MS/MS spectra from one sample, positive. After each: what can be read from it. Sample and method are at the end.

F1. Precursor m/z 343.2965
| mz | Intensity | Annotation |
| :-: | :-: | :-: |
| 105.034 | 18 | C7H5O+ |
| 149.059 | 4 |  |
| 163.075 | 17 | C10H11O2+ (loss of C9H28N2O) |
| 183.176 | 4 | C12H23O+ (loss of C7H16N2O2) |
| 240.233 | 100 | C15H30NO+ (loss of C4H9NO2) |
| 241.236 | 13 |  |
Interpretation: Ion formula C19H39N2O3+; adduct and structure open. Class: Carboxylic acids and derivatives. (p = 1.00). It comes off at 5.2 min.

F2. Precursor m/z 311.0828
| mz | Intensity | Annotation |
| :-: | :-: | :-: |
| 92.050 | 15 | C6H6N+ |
| 105.034 | 6 | C7H5O+ |
| 108.045 | 28 | C6H6NO+ |
| 141.053 | 4 |  |
| 149.060 | 11 | C9H9O2+ (loss of C3H6N4O2S) |
| 154.062 | 9 | C6H8N3O2+ (loss of C6H7NO2S) |
| 155.070 | 8 | C8H11O3+ (loss of C4H4N4OS) |
| 156.012 | 40 | C6H6NO2S+ (loss of C6H9N3O2) |
| 156.078 | 100 | C6H10N3O2+ (loss of C6H5NO2S) |
| 157.079 | 5 |  |
| 173.059 | 5 |  |
| 209.071 | 4 |  |
| 218.024 | 10 | C6H8N3O4S+ (loss of C6H7N) |
| 230.081 | 5 |  |
| 245.105 | 15 | C12H13N4O2+ (loss of H2O2S) |
| 311.082 | 22 | C12H15N4O4S+ precursor |
Interpretation: Ion formula C12H15N4O4S+; adduct and structure open. Class: Benzene and substituted derivatives. (p = 1.00). It comes off at 3.8 min.

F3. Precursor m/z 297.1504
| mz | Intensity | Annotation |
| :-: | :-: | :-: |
| 105.035 | 20 | C7H5O+ (loss of C12H16O2) |
| 179.002 | 34 |  |
| 181.066 | 18 | C13H9O+ (loss of C6H12O2) |
| 191.086 | 15 | C15H11+ (loss of C4H10O3) |
| 194.072 | 18 |  |
| 195.082 | 25 | C14H11O+ (loss of C5H10O2) |
| 197.013 | 58 |  |
| 197.059 | 19 | C13H9O2+ (loss of C6H12O) |
| 199.078 | 41 | C13H11O2+ (loss of C6H10O) |
| 210.068 | 18 |  |
| 211.077 | 69 | C14H11O2+ (loss of C5H10O) |
| 215.024 | 86 |  |
| 219.082 | 40 | C16H11O+ (loss of C3H10O2) |
| 223.075 | 75 | C15H11O2+ (loss of C4H10O) |
| 225.094 | 14 | C15H13O2+ (loss of C4H8O) |
| 233.097 | 22 | C17H13O+ (loss of C2H8O2) |
| 237.092 | 100 | C16H13O2+ (loss of C3H8O) |
| 238.095 | 21 |  |
| 250.100 | 16 |  |
| 261.131 | 15 | C19H17O+ (loss of 2 H2O) |
| 279.139 | 37 | C19H19O2+ (loss of H2O) |
| 297.153 | 24 |  |
Interpretation: Ion C19H21O3+, likely [M+H]+ of C19H20O3; structure open. (p = 0.92). It comes off at 3.8 min.
Ranked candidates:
  acerogenin E, O=C1CCCCc2ccc(O)c(c2)-c2cc(ccc2O)CC1 as [M+H]+ (9%)
  Oc1ccc2cc1-c1cc(ccc1O)CCC(O)CC(O)CC2 as [M+H-H2O]+ (4%)
  something else (87%)

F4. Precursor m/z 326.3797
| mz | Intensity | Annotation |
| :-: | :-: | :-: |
| 184.208 | 2 | C12H26N+ (loss of C10H22) |
| 186.222 | 21 | C12H28N+ (loss of C10H20) |
| 187.226 | 3 |  |
| 207.055 | 1 |  |
| 326.380 | 100 | C22H48N+ precursor |
Interpretation: [M]+ of C22H48N: Didecyl-dimethylammonium, CCCCCCCCCC[N+](C)(C)CCCCCCCCCC, or an isomer much like it. (p = 0.96). It comes off at 7.7 min.
Ranked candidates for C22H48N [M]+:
  Didecyl-dimethylammonium, CCCCCCCCCC[N+](C)(C)CCCCCCCCCC (96%)
  something else (4%)

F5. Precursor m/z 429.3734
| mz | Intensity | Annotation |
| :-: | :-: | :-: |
| 119.082 | 6 |  |
| 121.101 | 4 | C9H13+ |
| 133.105 | 6 |  |
| 145.102 | 10 | C11H13+ |
| 147.119 | 6 | C11H15+ |
| 151.147 | 5 | C11H19+ |
| 157.101 | 4 | C12H13+ |
| 159.115 | 6 | C12H15+ |
| 161.095 | 5 | C11H13O+ |
| 163.113 | 4 | C11H15O+ |
| 171.116 | 5 | C13H15+ |
| 175.113 | 14 | C12H15O+ |
| 177.123 | 6 |  |
| 185.131 | 5 | C14H17+ |
| 187.151 | 4 | C14H19+ |
| 211.148 | 5 | C16H19+ |
| 369.314 | 4 | C26H41O+ (loss of C3H8O) |
| 393.350 | 9 | C29H45+ (loss of 2 H2O) |
| 411.363 | 30 | C29H47O+ (loss of H2O) |
| 412.365 | 11 |  |
| 427.304 | 8 |  |
| 429.374 | 100 | C29H49O2+ precursor |
Interpretation: Ion formula C29H49O2+; adduct and structure open. Class: Steroids and steroid derivatives. (p = 0.98). It comes off at 9.4 min.
Ranked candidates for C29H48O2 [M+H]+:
  CCC(CCC(C)C1CCC2C3C(=O)C=C4CC(O)CCC4(C)C3CCC12C)C(C)C (29%)
  6alpha-hydroxystigmast-4-en-3-one, CCC(CCC(C)C1CCC2C3CC(O)C4=CC(=O)CCC4(C)C3CCC12C)C(C)C (17%)
  CCC(CCC(C)C1CCC2C3C(C=O)=C4CC(O)CCC4(C)C3CCC12C)C(C)C (14%)
  CC(C)CCCC(C)C1CCC2C3CC=C4C(C)(C)C(O)CCC4(C)C3C(=O)CC12C (5%)
  CCC(CC)CCCC(C)C1CCC2C3=CC=C4CC(O)CC(O)C4(C)C3CCC21C (3%)
  something else (32%)

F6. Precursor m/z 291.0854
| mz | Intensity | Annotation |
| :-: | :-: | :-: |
| 119.051 | 8 | C8H7O+ (loss of C7H8O5) |
| 123.043 | 66 | C7H7O2+ (loss of C8H8O4) |
| 124.047 | 3 |  |
| 139.039 | 100 | C7H7O3+ (loss of C8H8O3) |
| 140.042 | 6 |  |
| 143.045 | 6 |  |
| 147.043 | 23 | C9H7O2+ (loss of C6H8O4) |
| 148.048 | 5 |  |
| 161.059 | 14 | C10H9O2+ (loss of C5H6O4) |
| 163.041 | 5 |  |
| 165.055 | 9 | C9H9O3+ (loss of C6H6O3) |
| 177.053 | 4 |  |
| 179.070 | 10 | C10H11O3+ (loss of C5H4O3) |
| 189.058 | 4 |  |
| 207.065 | 17 | C11H11O4+ (loss of C4H4O2) |
| 259.107 | 3 |  |
Interpretation: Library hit: epicatechin; C15H14O6; [M+H]+; Oc1cc(O)c2c(c1)OC(c1ccc(O)c(O)c1)C(O)C2. Could also be 3`,4,4`,5,7-Pentahydroxyflavan (Oc1cc(O)c2c(c1)OC(c1ccc(O)c(O)c1)CC2O). It comes off at 1.6 min.

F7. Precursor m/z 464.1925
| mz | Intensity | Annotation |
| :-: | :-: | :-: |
| 89.061 | 8 | C4H9O2+ |
| 105.034 | 20 | C7H5O+ |
| 149.023 | 27 | C8H5O3+ |
| 149.060 | 100 | C9H9O2+ |
| 150.062 | 12 |  |
| 179.002 | 8 |  |
| 233.079 | 10 | C13H13O4+ |
| 259.088 | 9 |  |
| 393.092 | 12 |  |
| 461.288 | 11 |  |
Interpretation: Ion C23H30NO9+, likely [M+NH4]+ of C23H26O9; structure open. Class: Benzene and substituted derivatives. (p = 0.94). It comes off at 5.2 min.
Ranked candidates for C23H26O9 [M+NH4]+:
  O=C(OCCOCCOC(=O)c1ccccc1C(=O)OCCOCCO)c1ccccc1 (in silico) (8%)
  O=C(OCCOCCOCCOCCOC(=O)c1ccccc1C(=O)O)c1ccccc1 (in silico) (8%)
  something else (84%)

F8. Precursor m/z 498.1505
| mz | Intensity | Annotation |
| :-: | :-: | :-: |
| 153.054 | 24 | C8H9O3+ |
| 167.072 | 6 | C9H11O3+ |
| 170.056 | 7 |  |
| 185.079 | 100 |  |
| 186.085 | 8 |  |
| 197.084 | 8 | C7H17O4S+ |
| 202.054 | 6 |  |
| 209.081 | 13 | C11H13O4+ |
| 221.016 | 7 |  |
| 227.094 | 8 |  |
| 251.094 | 7 |  |
| 259.061 | 7 |  |
| 263.089 | 7 |  |
| 281.112 | 15 |  |
| 285.061 | 7 |  |
| 317.084 | 10 |  |
| 337.106 | 18 |  |
| 471.109 | 9 |  |
Interpretation: Ion formula C19H29N3NaO9S+; adduct and structure open. Another ion of the same compound would help confirm this. (p = 0.90). It comes off at 2.5 min.

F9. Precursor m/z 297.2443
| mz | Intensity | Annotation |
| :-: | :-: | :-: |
| 81.072 | 24 |  |
| 83.053 | 28 |  |
| 83.088 | 24 | C6H11+ |
| 93.070 | 31 | C7H9+ |
| 95.085 | 50 | C7H11+ |
| 107.087 | 37 | C8H11+ (loss of C10H22O3) |
| 121.101 | 51 | C9H13+ (loss of C9H20O3) |
| 125.097 | 17 | C8H13O+ (loss of C10H20O2) |
| 131.084 | 16 | C10H11+ (loss of C8H22O3) |
| 135.119 | 43 |  |
| 147.120 | 24 |  |
| 149.096 | 16 | C10H13O+ (loss of C8H20O2) |
| 153.127 | 80 | C10H17O+ (loss of C8H16O2) |
| 158.190 | 33 |  |
| 169.119 | 52 |  |
| 169.160 | 57 | C11H21O+ (loss of C7H12O2) |
| 183.139 | 100 | C11H19O2+ (loss of C7H14O) |
| 184.141 | 17 |  |
| 186.221 | 38 |  |
| 197.013 | 20 |  |
| 215.022 | 40 |  |
| 251.239 | 43 | C17H31O+ (loss of CH2O2) |
Interpretation: Ion formula C18H33O3+; adduct and structure open. (p = 1.00). It comes off at 7.1 min.

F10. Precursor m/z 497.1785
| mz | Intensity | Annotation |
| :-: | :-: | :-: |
| 89.061 | 2 | C4H9O2+ |
| 149.064 | 3 |  |
| 163.074 | 2 |  |
| 180.114 | 2 |  |
| 197.011 | 3 | C8H5O6+ |
| 215.024 | 2 |  |
| 233.075 | 10 |  |
| 261.109 | 30 | C13H18NaO4+ |
| 267.053 | 2 | C12H11O7+ |
| 277.066 | 3 | C12H14NaO6+ |
| 285.063 | 5 | C12H13O8+ |
| 303.032 | 2 |  |
| 305.099 | 3 | C14H18NaO6+ (loss of C11H12O3) |
| 381.095 | 10 | C19H18NaO7+ (loss of C6H12O2) |
| 495.259 | 2 |  |
| 497.177 | 100 | C25H30NaO9+ precursor |
Interpretation: Ion C25H30NaO9+, likely [M+Na]+ of C25H30O9; structure open. Class: Benzene and substituted derivatives. (p = 0.90). It comes off at 5.6 min.

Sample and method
Organism: Homo sapiens
Mass spectrometer: maXis
Preparation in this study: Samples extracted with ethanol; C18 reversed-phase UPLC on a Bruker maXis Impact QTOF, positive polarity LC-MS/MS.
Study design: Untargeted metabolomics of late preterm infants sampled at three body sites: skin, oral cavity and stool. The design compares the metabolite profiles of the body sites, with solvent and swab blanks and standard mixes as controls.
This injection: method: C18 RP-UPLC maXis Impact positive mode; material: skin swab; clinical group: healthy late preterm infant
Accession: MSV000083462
